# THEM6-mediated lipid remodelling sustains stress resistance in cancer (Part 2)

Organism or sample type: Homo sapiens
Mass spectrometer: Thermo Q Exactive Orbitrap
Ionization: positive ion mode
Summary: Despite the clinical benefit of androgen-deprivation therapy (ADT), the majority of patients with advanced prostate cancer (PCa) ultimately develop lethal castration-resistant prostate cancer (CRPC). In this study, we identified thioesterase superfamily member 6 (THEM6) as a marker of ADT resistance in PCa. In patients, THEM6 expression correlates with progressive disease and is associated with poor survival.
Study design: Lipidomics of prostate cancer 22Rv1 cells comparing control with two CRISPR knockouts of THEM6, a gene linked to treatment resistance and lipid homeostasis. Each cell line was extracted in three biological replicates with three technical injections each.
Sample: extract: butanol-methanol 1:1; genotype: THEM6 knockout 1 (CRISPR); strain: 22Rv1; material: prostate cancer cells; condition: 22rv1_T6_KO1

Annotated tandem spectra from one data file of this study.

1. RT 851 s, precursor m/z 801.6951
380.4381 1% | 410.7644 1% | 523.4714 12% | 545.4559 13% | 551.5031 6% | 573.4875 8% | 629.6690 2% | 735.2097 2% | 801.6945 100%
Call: Likely formula C49H94O6 ([M+Na]+, ion C49H94NaO6+). Likely class: Glycerolipids.

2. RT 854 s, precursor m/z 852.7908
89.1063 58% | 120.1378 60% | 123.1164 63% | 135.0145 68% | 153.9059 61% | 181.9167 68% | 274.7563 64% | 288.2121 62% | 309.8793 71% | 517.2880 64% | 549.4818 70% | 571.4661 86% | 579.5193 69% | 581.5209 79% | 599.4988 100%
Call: Unassigned.

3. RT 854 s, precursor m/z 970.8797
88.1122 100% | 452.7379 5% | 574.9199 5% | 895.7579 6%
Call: Ion formula C62H116NO6+; adduct and structure open. Likely class: Glycerolipids.

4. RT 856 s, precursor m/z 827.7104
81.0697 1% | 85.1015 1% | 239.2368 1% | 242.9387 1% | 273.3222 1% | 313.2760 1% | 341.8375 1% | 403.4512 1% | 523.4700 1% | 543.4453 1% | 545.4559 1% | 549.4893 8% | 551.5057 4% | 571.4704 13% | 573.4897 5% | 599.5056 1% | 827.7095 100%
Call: Likely formula C51H96O6 ([M+Na]+, ion C51H96NaO6+). Likely class: Glycerolipids.

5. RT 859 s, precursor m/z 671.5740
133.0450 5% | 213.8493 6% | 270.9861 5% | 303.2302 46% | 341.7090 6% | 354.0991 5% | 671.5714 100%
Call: Lipid CE 18:2 (C45H76O2, [M+Na]+); chains and positions are not fixed. This ion alone may not settle the call.

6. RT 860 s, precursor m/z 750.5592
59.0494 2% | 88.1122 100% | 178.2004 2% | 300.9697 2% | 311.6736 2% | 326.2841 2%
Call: Unknown.

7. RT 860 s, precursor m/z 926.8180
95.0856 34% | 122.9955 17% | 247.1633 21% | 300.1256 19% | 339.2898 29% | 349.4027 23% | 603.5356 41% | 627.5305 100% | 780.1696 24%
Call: triacylglycerol; TG 56:5; C59H104O6; [M+NH4]+.

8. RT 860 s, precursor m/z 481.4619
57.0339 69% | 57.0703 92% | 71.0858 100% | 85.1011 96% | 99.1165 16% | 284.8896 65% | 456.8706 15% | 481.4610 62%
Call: Level 4: C31H60O3 | [M+H]+.

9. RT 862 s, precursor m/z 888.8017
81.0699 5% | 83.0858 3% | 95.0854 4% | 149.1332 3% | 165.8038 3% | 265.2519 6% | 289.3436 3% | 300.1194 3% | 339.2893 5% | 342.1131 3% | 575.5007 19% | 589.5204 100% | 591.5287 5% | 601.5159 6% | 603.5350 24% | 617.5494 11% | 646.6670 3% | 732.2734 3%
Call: Assigned ions: 617.5494 C40H73O4+, 603.5350 C39H71O4+, 589.5204 C38H69O4+. Level 3: TG 53:3 | C56H102O6 | [M+NH4]+. Only the total of carbons and double bonds is known.

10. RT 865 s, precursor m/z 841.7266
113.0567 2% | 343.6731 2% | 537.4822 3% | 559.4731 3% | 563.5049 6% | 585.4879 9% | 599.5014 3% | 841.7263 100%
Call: Likely formula C52H98O6 ([M+Na]+, ion C52H98NaO6+).

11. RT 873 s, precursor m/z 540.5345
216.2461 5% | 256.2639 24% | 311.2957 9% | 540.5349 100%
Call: Assigned ions: 311.2957 C20H39O2+, 256.2639 C16H34NO+. Ion formula C34H70NO3+; adduct and structure open.

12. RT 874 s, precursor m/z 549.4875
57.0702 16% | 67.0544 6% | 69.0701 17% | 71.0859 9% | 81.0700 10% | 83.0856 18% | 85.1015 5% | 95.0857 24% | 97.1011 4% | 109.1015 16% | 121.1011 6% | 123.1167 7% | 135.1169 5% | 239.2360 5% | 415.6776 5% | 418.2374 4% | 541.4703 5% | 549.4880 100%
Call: Main product ions: 95.0857 C7H11+, 83.0856 C6H11+, 69.0701 C5H9+. Likely formula C35H66O5 ([M+H-H2O]+, ion C35H65O4+). Likely class: Glycerolipids.
